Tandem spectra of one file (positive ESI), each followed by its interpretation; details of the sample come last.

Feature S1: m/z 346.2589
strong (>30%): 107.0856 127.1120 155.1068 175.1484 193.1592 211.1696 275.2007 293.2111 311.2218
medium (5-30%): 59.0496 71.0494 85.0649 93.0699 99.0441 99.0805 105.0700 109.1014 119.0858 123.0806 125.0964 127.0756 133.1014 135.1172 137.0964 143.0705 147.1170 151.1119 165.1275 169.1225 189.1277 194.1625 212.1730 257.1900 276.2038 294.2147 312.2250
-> C18H36NO5+; most likely C18H32O5 as [M+NH4]+. No structure assigned. Retention time: 212 s.
Assigned peaks: 59.0496 C3H7O+ | 71.0494 C4H7O+ | 85.0649 C5H9O+ | 93.0699 C7H9+ | 99.0441 C5H7O2+ | 99.0805 C6H11O+ | 105.0700 C8H9+ | 107.0856 C8H11+ | 109.1014 C8H13+ | 119.0858 C9H11+ | 123.0806 C8H11O+ | 125.0964 C8H13O+ | 127.0756 C7H11O2+ | 127.1120 C8H15O+ | 133.1014 C10H13+ | 135.1172 C10H15+ | 137.0964 C9H13O+ | 143.0705 C7H11O3+ | 147.1170 C11H15+ loss of C7H21NO5 | 151.1119 C10H15O+ loss of C8H21NO4 | 155.1068 C9H15O2+ loss of C9H21NO3 | 165.1275 C11H17O+ loss of C7H19NO4 | 169.1225 C10H17O2+ loss of C8H19NO3 | 175.1484 C13H19+ loss of C5H17NO5 | 189.1277 C13H17O+ loss of C5H19NO4 | 211.1696 C13H23O2+ loss of C5H13NO3 | 257.1900 C18H25O+ loss of H11NO4 | 275.2007 C18H27O2+ loss of H9NO3 | 293.2111 C18H29O3+ loss of 2 H2O + NH3 | 311.2218 C18H31O4+ loss of H2O + NH3

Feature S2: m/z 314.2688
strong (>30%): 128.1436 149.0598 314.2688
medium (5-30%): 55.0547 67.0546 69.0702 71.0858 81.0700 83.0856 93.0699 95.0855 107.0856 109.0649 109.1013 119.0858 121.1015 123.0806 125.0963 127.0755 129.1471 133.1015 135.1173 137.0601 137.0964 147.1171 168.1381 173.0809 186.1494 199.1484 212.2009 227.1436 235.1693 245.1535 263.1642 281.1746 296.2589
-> C18H36NO3+; most likely C18H35NO3 as [M+H]+. No structure assigned. Retention time: 237 s.
Assigned peaks: 55.0547 C4H7+ | 67.0546 C5H7+ | 69.0702 C5H9+ | 71.0858 C5H11+ | 81.0700 C6H9+ | 83.0856 C6H11+ | 93.0699 C7H9+ | 95.0855 C7H11+ | 107.0856 C8H11+ | 109.0649 C7H9O+ | 109.1013 C8H13+ | 119.0858 C9H11+ loss of C9H25NO3 | 121.1015 C9H13+ loss of C9H23NO3 | 123.0806 C8H11O+ loss of C10H25NO2 | 125.0963 C8H13O+ loss of C10H23NO2 | 127.0755 C7H11O2+ loss of C11H25NO | 128.1436 C8H18N+ loss of C10H18O3 | 133.1015 C10H13+ loss of C8H23NO3 | 135.1173 C10H15+ loss of C8H21NO3 | 137.0601 C8H9O2+ loss of C10H27NO | 137.0964 C9H13O+ loss of C9H23NO2 | 147.1171 C11H15+ loss of C7H21NO3 | 168.1381 C10H18NO+ loss of C8H18O2 | 186.1494 C10H20NO2+ loss of C8H16O | 212.2009 C13H26NO+ loss of C5H10O2 | 296.2589 C18H34NO2+ loss of H2O | 314.2688 precursor

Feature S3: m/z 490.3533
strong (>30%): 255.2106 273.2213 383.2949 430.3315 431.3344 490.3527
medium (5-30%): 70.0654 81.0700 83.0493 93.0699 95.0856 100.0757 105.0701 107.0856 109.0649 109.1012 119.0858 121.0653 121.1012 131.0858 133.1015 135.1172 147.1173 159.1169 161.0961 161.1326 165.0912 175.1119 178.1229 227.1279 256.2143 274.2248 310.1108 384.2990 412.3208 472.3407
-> Ion formula C29H48NO5+; adduct and structure open. Retention time: 246 s.
Assigned peaks: 70.0654 C4H8N+ | 81.0700 C6H9+ | 83.0493 C5H7O+ | 93.0699 C7H9+ | 95.0856 C7H11+ | 100.0757 C5H10NO+ | 105.0701 C8H9+ | 107.0856 C8H11+ | 109.0649 C7H9O+ | 109.1012 C8H13+ | 119.0858 C9H11+ | 121.0653 C8H9O+ | 121.1012 C9H13+ | 131.0858 C10H11+ | 133.1015 C10H13+ | 135.1172 C10H15+ | 147.1173 C11H15+ | 159.1169 C12H15+ | 161.0961 C11H13O+ | 161.1326 C12H17+ | 165.0912 C10H13O2+ | 175.1119 C12H15O+ | 178.1229 C11H16NO+ | 227.1279 C12H19O4+ | 255.2106 C19H27+ | 273.2213 C19H29O+ | 383.2949 C26H39O2+ loss of C3H9NO3 | 412.3208 C27H42NO2+ loss of C2H6O3 | 430.3315 C27H44NO3+ loss of C2H4O2 | 490.3527 precursor

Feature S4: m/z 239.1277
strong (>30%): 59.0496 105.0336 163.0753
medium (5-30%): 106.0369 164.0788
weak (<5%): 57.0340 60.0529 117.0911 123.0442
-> C13H19O4+; most likely C13H18O4 as [M+H]+. No structure assigned. Retention time: 234 s.
Ranked candidates for C13H18O4 [M+H]+: 1-(1-hydroxypropan-2-yloxy)propan-2-yl benzoate, CC(CO)OCC(C)OC(=O)c1ccccc1 (0.05) | 3-(3-hydroxypropoxy)propyl benzoate, O=C(OCCCOCCCO)c1ccccc1 (0.04) | 1-(2-hydroxypropoxy)propan-2-yl benzoate, CC(O)COCC(C)OC(=O)c1ccccc1 (0.03) | not listed (0.88)
Assigned peaks: 57.0340 C3H5O+ loss of C10H14O3 | 59.0496 C3H7O+ loss of C10H12O3 | 105.0336 C7H5O+ loss of C6H14O3 | 163.0753 C10H11O2+ loss of C3H8O2

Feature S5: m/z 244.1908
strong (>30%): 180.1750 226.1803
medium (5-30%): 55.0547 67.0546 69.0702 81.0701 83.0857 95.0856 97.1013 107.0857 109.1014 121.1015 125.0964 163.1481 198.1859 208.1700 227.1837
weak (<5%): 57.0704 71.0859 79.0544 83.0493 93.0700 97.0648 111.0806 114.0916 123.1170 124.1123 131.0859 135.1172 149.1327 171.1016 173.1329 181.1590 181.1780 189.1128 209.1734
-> C13H26NO3+; most likely C13H25NO3 as [M+H]+. No structure assigned. Retention time: 230 s.
Ranked candidates for C13H25NO3 [M+H]+: 13-amino-13-oxotridecanoic acid, NC(=O)CCCCCCCCCCCC(=O)O (in silico) (0.21) | not listed (0.79)
Assigned peaks: 55.0547 C4H7+ loss of C9H19NO3 | 67.0546 C5H7+ loss of C8H19NO3 | 69.0702 C5H9+ loss of C8H17NO3 | 81.0701 C6H9+ loss of C7H17NO3 | 83.0857 C6H11+ loss of C7H15NO3 | 93.0700 C7H9+ loss of C6H17NO3 | 95.0856 C7H11+ loss of C6H15NO3 | 97.0648 C6H9O+ loss of C7H17NO2 | 97.1013 C7H13+ loss of C6H13NO3 | 107.0857 C8H11+ loss of C5H15NO3 | 109.1014 C8H13+ loss of C5H13NO3 | 121.1015 C9H13+ loss of C4H13NO3 | 125.0964 C8H13O+ loss of C5H13NO2 | 163.1481 C12H19+ loss of CH7NO3 | 173.1329 C13H17+ loss of H9NO3 | 180.1750 C12H22N+ loss of CH2O2 + H2O | 181.1590 C12H21O+ loss of CH5NO2 | 198.1859 C12H24NO+ loss of CH2O2 | 208.1700 C13H22NO+ loss of 2 H2O | 226.1803 C13H24NO2+ loss of H2O

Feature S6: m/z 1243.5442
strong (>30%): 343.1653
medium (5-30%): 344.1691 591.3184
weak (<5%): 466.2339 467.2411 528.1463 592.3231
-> No confident match or formula. Retention time: 247 s.

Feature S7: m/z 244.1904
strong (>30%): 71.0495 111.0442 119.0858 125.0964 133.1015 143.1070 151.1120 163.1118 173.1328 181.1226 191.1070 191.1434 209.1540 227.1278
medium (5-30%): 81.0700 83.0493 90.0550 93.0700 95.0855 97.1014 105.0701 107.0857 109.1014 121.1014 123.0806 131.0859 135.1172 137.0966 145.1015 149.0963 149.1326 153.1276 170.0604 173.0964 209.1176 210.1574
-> C13H26NO3+; most likely C13H22O3 as [M+NH4]+. No structure assigned. Retention time: 197 s.
Assigned peaks: 71.0495 C4H7O+ loss of C9H19NO2 | 81.0700 C6H9+ loss of C7H17NO3 | 83.0493 C5H7O+ loss of C8H19NO2 | 93.0700 C7H9+ loss of C6H17NO3 | 95.0855 C7H11+ loss of C6H15NO3 | 97.1014 C7H13+ loss of C6H13NO3 | 105.0701 C8H9+ loss of C5H17NO3 | 107.0857 C8H11+ loss of C5H15NO3 | 109.1014 C8H13+ loss of C5H13NO3 | 111.0442 C6H7O2+ loss of C7H19NO | 119.0858 C9H11+ loss of C4H15NO3 | 121.1014 C9H13+ loss of C4H13NO3 | 123.0806 C8H11O+ loss of C5H15NO2 | 125.0964 C8H13O+ loss of C5H13NO2 | 131.0859 C10H11+ loss of C3H15NO3 | 133.1015 C10H13+ loss of C3H13NO3 | 135.1172 C10H15+ loss of C3H11NO3 | 143.1070 C8H15O2+ loss of C5H11NO | 145.1015 C11H13+ loss of C2H13NO3 | 149.0963 C10H13O+ loss of C3H13NO2 | 149.1326 C11H17+ loss of C2H9NO3 | 151.1120 C10H15O+ loss of C3H11NO2 | 153.1276 C10H17O+ loss of C3H9NO2 | 163.1118 C11H15O+ loss of C2H11NO2 | 173.1328 C13H17+ loss of H9NO3 | 181.1226 C11H17O2+ loss of C2H9NO | 191.1434 C13H19O+ loss of 2 H2O + NH3 | 209.1540 C13H21O2+ loss of H2O + NH3

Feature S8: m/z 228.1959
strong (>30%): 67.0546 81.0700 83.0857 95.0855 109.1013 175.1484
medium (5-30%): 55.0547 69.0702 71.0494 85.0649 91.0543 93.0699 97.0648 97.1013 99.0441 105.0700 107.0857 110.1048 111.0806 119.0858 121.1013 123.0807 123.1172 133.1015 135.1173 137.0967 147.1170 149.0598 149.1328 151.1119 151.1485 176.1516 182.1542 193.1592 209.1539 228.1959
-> Ion formula C13H26NO2+; adduct and structure open. Retention time: 238 s.
Assigned peaks: 55.0547 C4H7+ loss of C9H19NO2 | 67.0546 C5H7+ loss of C8H19NO2 | 69.0702 C5H9+ loss of C8H17NO2 | 71.0494 C4H7O+ loss of C9H19NO | 81.0700 C6H9+ loss of C7H17NO2 | 83.0857 C6H11+ loss of C7H15NO2 | 85.0649 C5H9O+ loss of C8H17NO | 91.0543 C7H7+ loss of C6H19NO2 | 93.0699 C7H9+ loss of C6H17NO2 | 95.0855 C7H11+ loss of C6H15NO2 | 97.0648 C6H9O+ loss of C7H17NO | 97.1013 C7H13+ loss of C6H13NO2 | 99.0441 C5H7O2+ loss of C8H19N | 105.0700 C8H9+ loss of C5H17NO2 | 107.0857 C8H11+ loss of C5H15NO2 | 109.1013 C8H13+ loss of C5H13NO2 | 111.0806 C7H11O+ loss of C6H15NO | 119.0858 C9H11+ loss of C4H15NO2 | 121.1013 C9H13+ loss of C4H13NO2 | 123.0807 C8H11O+ loss of C5H15NO | 123.1172 C9H15+ loss of C4H11NO2 | 133.1015 C10H13+ loss of C3H13NO2 | 135.1173 C10H15+ loss of C3H11NO2 | 147.1170 C11H15+ loss of C2H11NO2 | 149.1328 C11H17+ loss of C2H9NO2 | 151.1119 C10H15O+ loss of C3H11NO | 151.1485 C11H19+ loss of C2H7NO2 | 175.1484 C13H19+ loss of 2 H2O + NH3 | 182.1542 C11H20NO+ loss of C2H6O | 193.1592 C13H21O+ loss of H2O + NH3 | 228.1959 precursor

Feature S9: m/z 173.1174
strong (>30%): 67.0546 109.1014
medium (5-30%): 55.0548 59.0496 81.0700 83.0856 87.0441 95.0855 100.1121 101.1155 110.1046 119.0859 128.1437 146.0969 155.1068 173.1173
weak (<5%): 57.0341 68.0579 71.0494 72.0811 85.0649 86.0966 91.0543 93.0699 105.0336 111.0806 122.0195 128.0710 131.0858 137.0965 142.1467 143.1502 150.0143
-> C9H17O3+; most likely C9H16O3 as [M+H]+. No structure assigned. Retention time: 233 s.
Assigned peaks: 55.0548 C4H7+ loss of C5H10O3 | 59.0496 C3H7O+ loss of C6H10O2 | 67.0546 C5H7+ loss of C4H10O3 | 81.0700 C6H9+ loss of C3H8O3 | 83.0856 C6H11+ loss of C3H6O3 | 87.0441 C4H7O2+ loss of C5H10O | 91.0543 C7H7+ loss of C2H10O3 | 95.0855 C7H11+ loss of C2H6O3 | 109.1014 C8H13+ loss of CH2O2 + H2O | 119.0859 C9H11+ loss of 3 H2O | 155.1068 C9H15O2+ loss of H2O | 173.1173 precursor

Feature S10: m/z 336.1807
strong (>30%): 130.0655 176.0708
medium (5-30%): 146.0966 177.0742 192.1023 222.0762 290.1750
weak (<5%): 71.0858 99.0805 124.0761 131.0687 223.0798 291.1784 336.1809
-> C18H26NO5+; most likely C18H25NO5 as [M+H]+. No structure assigned. Retention time: 205 s.
Ranked candidates for C18H25NO5 [M+H]+: CCCCCC(=O)CC(NC(Cc1ccccc1)C(=O)O)C(=O)O (in silico) (0.17) | not listed (0.83)
Assigned peaks: 130.0655 C9H8N+ | 146.0966 C10H12N+ loss of C8H14O5 | 176.0708 C10H10NO2+ loss of C8H16O3 | 192.1023 C11H14NO2+ loss of C7H12O3 | 222.0762 C11H12NO4+ loss of C7H14O | 290.1750 C17H24NO3+ loss of CH2O2 | 336.1809 precursor

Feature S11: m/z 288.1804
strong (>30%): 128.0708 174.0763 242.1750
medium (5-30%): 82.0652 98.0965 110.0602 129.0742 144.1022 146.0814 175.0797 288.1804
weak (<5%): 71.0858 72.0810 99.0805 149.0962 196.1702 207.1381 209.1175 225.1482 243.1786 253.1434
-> C14H26NO5+; most likely C14H25NO5 as [M+H]+. No structure assigned. Likely class: Carboxylic acids and derivatives. Retention time: 176 s.
Assigned peaks: 71.0858 C5H11+ | 82.0652 C5H8N+ | 98.0965 C6H12N+ loss of C8H14O5 | 110.0602 C6H8NO+ loss of C8H18O4 | 128.0708 C6H10NO2+ loss of C8H16O3 | 144.1022 C7H14NO2+ loss of C7H12O3 | 146.0814 C6H12NO3+ loss of C8H14O2 | 174.0763 C7H12NO4+ loss of C7H14O | 242.1750 C13H24NO3+ loss of CH2O2 | 288.1804 precursor

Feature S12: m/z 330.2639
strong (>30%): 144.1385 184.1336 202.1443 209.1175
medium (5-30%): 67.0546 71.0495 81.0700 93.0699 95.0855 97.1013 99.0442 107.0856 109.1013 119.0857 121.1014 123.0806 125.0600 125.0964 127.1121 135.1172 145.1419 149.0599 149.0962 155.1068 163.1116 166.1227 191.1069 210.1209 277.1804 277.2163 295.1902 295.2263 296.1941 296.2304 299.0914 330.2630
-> Best ion formula, uncertain: C18H36NO4+. Retention time: 219 s.
Assigned peaks: 67.0546 C5H7+ | 71.0495 C4H7O+ | 81.0700 C6H9+ | 93.0699 C7H9+ | 95.0855 C7H11+ | 97.1013 C7H13+ | 99.0442 C5H7O2+ | 107.0856 C8H11+ | 109.1013 C8H13+ | 119.0857 C9H11+ | 121.1014 C9H13+ | 123.0806 C8H11O+ | 125.0600 C7H9O2+ | 125.0964 C8H13O+ | 127.1121 C8H15O+ | 135.1172 C10H15+ loss of C8H21NO4 | 144.1385 C8H18NO+ loss of C10H18O3 | 149.0599 C9H9O2+ loss of C9H27NO2 | 149.0962 C10H13O+ loss of C8H23NO3 | 155.1068 C9H15O2+ loss of C9H21NO2 | 163.1116 C11H15O+ loss of C7H21NO3 | 166.1227 C10H16NO+ loss of C8H20O3 | 184.1336 C10H18NO2+ loss of C8H18O2 | 202.1443 C10H20NO3+ loss of C8H16O | 277.2163 C18H29O2+ loss of 2 H2O + NH3 | 295.2263 C18H31O3+ loss of H2O + NH3 | 330.2630 precursor

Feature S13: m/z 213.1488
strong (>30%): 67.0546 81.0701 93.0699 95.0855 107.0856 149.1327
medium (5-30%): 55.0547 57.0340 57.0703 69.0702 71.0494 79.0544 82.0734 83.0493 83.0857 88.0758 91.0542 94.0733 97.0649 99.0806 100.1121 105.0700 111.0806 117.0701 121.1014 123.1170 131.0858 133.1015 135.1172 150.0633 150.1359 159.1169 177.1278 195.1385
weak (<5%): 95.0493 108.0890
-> Ion formula C12H21O3+; adduct and structure open. Retention time: 244 s.
Assigned peaks: 55.0547 C4H7+ loss of C8H14O3 | 57.0340 C3H5O+ loss of C9H16O2 | 57.0703 C4H9+ loss of C8H12O3 | 67.0546 C5H7+ loss of C7H14O3 | 69.0702 C5H9+ loss of C7H12O3 | 71.0494 C4H7O+ loss of C8H14O2 | 79.0544 C6H7+ loss of C6H14O3 | 81.0701 C6H9+ loss of C6H12O3 | 83.0493 C5H7O+ loss of C7H14O2 | 83.0857 C6H11+ loss of C6H10O3 | 91.0542 C7H7+ loss of C5H14O3 | 93.0699 C7H9+ loss of C5H12O3 | 95.0493 C6H7O+ loss of C6H14O2 | 95.0855 C7H11+ loss of C5H10O3 | 97.0649 C6H9O+ loss of C6H12O2 | 99.0806 C6H11O+ loss of C6H10O2 | 105.0700 C8H9+ loss of C4H12O3 | 107.0856 C8H11+ loss of C4H10O3 | 111.0806 C7H11O+ loss of C5H10O2 | 117.0701 C9H9+ loss of C3H12O3 | 121.1014 C9H13+ loss of C3H8O3 | 123.1170 C9H15+ loss of C3H6O3 | 131.0858 C10H11+ loss of C2H10O3 | 133.1015 C10H13+ loss of C2H8O3 | 135.1172 C10H15+ loss of C2H6O3 | 149.1327 C11H17+ loss of CH2O2 + H2O | 159.1169 C12H15+ loss of 3 H2O | 177.1278 C12H17O+ loss of 2 H2O | 195.1385 C12H19O2+ loss of H2O

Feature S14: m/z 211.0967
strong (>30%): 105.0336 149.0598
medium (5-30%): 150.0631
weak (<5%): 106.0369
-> C11H15O4+; most likely C11H14O4 as [M+H]+. No structure assigned. Retention time: 193 s.
Ranked candidates for C11H14O4 [M+H]+: 2-(2-Hydroxyethoxy)ethyl benzoate, O=C(OCCOCCO)c1ccccc1 (0.60) | not listed (0.40)
Assigned peaks: 105.0336 C7H5O+ loss of C4H10O3 | 149.0598 C9H9O2+ loss of C2H6O2

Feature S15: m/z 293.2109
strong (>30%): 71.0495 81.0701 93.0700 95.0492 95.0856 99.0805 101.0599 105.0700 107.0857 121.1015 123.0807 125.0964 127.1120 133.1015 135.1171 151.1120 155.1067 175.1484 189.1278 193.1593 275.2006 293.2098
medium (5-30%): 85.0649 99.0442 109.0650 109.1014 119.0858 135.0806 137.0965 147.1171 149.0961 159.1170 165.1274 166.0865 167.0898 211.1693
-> Ion formula C18H29O3+; adduct and structure open. Retention time: 208 s.
Assigned peaks: 71.0495 C4H7O+ | 81.0701 C6H9+ | 85.0649 C5H9O+ | 93.0700 C7H9+ | 95.0492 C6H7O+ loss of C12H22O2 | 95.0856 C7H11+ loss of C11H18O3 | 99.0442 C5H7O2+ loss of C13H22O | 99.0805 C6H11O+ loss of C12H18O2 | 101.0599 C5H9O2+ loss of C13H20O | 105.0700 C8H9+ loss of C10H20O3 | 107.0857 C8H11+ loss of C10H18O3 | 109.0650 C7H9O+ loss of C11H20O2 | 109.1014 C8H13+ loss of C10H16O3 | 119.0858 C9H11+ loss of C9H18O3 | 121.1015 C9H13+ loss of C9H16O3 | 123.0807 C8H11O+ loss of C10H18O2 | 125.0964 C8H13O+ loss of C10H16O2 | 127.1120 C8H15O+ loss of C10H14O2 | 133.1015 C10H13+ loss of C8H16O3 | 135.0806 C9H11O+ loss of C9H18O2 | 135.1171 C10H15+ loss of C8H14O3 | 137.0965 C9H13O+ loss of C9H16O2 | 147.1171 C11H15+ loss of C7H14O3 | 149.0961 C10H13O+ loss of C8H16O2 | 151.1120 C10H15O+ loss of C8H14O2 | 155.1067 C9H15O2+ loss of C9H14O | 159.1170 C12H15+ loss of C6H14O3 | 165.1274 C11H17O+ loss of C7H12O2 | 175.1484 C13H19+ loss of C5H10O3 | 189.1278 C13H17O+ loss of C5H12O2 | 193.1593 C13H21O+ loss of C5H8O2 | 211.1693 C13H23O2+ loss of C5H6O | 275.2006 C18H27O2+ loss of H2O | 293.2098 precursor

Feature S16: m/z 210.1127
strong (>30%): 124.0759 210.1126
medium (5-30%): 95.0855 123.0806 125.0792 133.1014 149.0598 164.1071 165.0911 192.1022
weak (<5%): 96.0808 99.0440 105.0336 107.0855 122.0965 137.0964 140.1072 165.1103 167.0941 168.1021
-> Ion formula C11H16NO3+; adduct and structure open. Possibly formed in the source. Retention time: 177 s.
Assigned peaks: 95.0855 C7H11+ loss of C4H5NO3 | 123.0806 C8H11O+ loss of C3H5NO2 | 124.0759 C7H10NO+ loss of C4H6O2 | 133.1014 C10H13+ loss of CH3NO3 | 137.0964 C9H13O+ loss of C2H3NO2 | 149.0598 C9H9O2+ loss of C2H7NO | 164.1071 C10H14NO+ loss of CH2O2 | 165.0911 C10H13O2+ loss of CH3NO | 168.1021 C9H14NO2+ loss of C2H2O | 192.1022 C11H14NO2+ loss of H2O | 210.1126 precursor

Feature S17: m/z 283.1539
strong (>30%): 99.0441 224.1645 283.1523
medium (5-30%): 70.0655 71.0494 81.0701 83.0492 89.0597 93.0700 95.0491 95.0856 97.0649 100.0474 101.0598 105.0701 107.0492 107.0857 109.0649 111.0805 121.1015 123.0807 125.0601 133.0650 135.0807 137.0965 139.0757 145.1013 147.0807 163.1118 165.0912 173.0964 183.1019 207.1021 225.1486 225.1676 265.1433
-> Ion formula C15H23O5+; adduct and structure open. Retention time: 179 s.
Ranked candidates for C15H22O5 [M+H]+: 2,5,8,11,14-Pentadecanepentone, CC(=O)CCC(=O)CCC(=O)CCC(=O)CCC(C)=O (0.12) | 4,4-bis(2-oxopropyl)nonane-2,5,8-trione, CC(=O)CCC(=O)C(CC(C)=O)(CC(C)=O)CC(C)=O (0.07) | not listed (0.81)
Assigned peaks: 71.0494 C4H7O+ | 81.0701 C6H9+ | 83.0492 C5H7O+ | 89.0597 C4H9O2+ loss of C11H14O3 | 93.0700 C7H9+ loss of C8H14O5 | 95.0491 C6H7O+ loss of C9H16O4 | 95.0856 C7H11+ loss of C8H12O5 | 97.0649 C6H9O+ loss of C9H14O4 | 99.0441 C5H7O2+ loss of C10H16O3 | 101.0598 C5H9O2+ loss of C10H14O3 | 105.0701 C8H9+ loss of C7H14O5 | 107.0492 C7H7O+ loss of C8H16O4 | 107.0857 C8H11+ loss of C7H12O5 | 109.0649 C7H9O+ loss of C8H14O4 | 111.0805 C7H11O+ loss of C8H12O4 | 121.1015 C9H13+ loss of C6H10O5 | 123.0807 C8H11O+ loss of C7H12O4 | 125.0601 C7H9O2+ loss of C8H14O3 | 133.0650 C9H9O+ loss of C6H14O4 | 135.0807 C9H11O+ loss of C6H12O4 | 137.0965 C9H13O+ loss of C6H10O4 | 139.0757 C8H11O2+ loss of C7H12O3 | 145.1013 C11H13+ loss of C4H10O5 | 147.0807 C10H11O+ loss of C5H12O4 | 163.1118 C11H15O+ loss of C4H8O4 | 165.0912 C10H13O2+ loss of C5H10O3 | 173.0964 C12H13O+ loss of C3H10O4 | 183.1019 C10H15O3+ loss of C5H8O2 | 207.1021 C12H15O3+ loss of C3H8O2 | 225.1486 C13H21O3+ loss of C2H2O2 | 265.1433 C15H21O4+ loss of H2O | 283.1523 precursor

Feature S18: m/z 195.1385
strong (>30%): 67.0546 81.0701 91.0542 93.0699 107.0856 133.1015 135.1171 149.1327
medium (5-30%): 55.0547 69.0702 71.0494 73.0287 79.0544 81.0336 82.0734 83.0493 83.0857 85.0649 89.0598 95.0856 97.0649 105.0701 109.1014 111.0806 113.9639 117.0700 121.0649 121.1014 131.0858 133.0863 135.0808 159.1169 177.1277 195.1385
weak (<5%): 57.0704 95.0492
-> Ion formula C12H19O2+; adduct and structure open. Retention time: 231 s.
Assigned peaks: 55.0547 C4H7+ loss of C8H12O2 | 57.0704 C4H9+ loss of C8H10O2 | 67.0546 C5H7+ loss of C7H12O2 | 69.0702 C5H9+ loss of C7H10O2 | 71.0494 C4H7O+ loss of C8H12O | 73.0287 C3H5O2+ loss of C9H14 | 79.0544 C6H7+ loss of C6H12O2 | 81.0336 C5H5O+ loss of C7H14O | 81.0701 C6H9+ loss of C6H10O2 | 83.0493 C5H7O+ loss of C7H12O | 83.0857 C6H11+ loss of C6H8O2 | 85.0649 C5H9O+ loss of C7H10O | 91.0542 C7H7+ loss of C5H12O2 | 93.0699 C7H9+ loss of C5H10O2 | 95.0492 C6H7O+ loss of C6H12O | 95.0856 C7H11+ loss of C5H8O2 | 97.0649 C6H9O+ loss of C6H10O | 105.0701 C8H9+ loss of C4H10O2 | 107.0856 C8H11+ loss of C4H8O2 | 109.1014 C8H13+ loss of C4H6O2 | 111.0806 C7H11O+ loss of C5H8O | 117.0700 C9H9+ loss of C3H10O2 | 121.0649 C8H9O+ loss of C4H10O | 121.1014 C9H13+ loss of C3H6O2 | 131.0858 C10H11+ loss of C2H8O2 | 133.1015 C10H13+ loss of C2H6O2 | 135.0808 C9H11O+ loss of C3H8O | 135.1171 C10H15+ loss of C2H4O2 | 149.1327 C11H17+ loss of CH2O2 | 159.1169 C12H15+ loss of 2 H2O | 177.1277 C12H17O+ loss of H2O | 195.1385 precursor

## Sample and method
Organism: Homo sapiens
Mass spectrometer: Q Exactive
Study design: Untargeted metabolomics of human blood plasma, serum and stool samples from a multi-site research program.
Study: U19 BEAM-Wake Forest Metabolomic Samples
Keywords: Serum, Plasma, Fecal
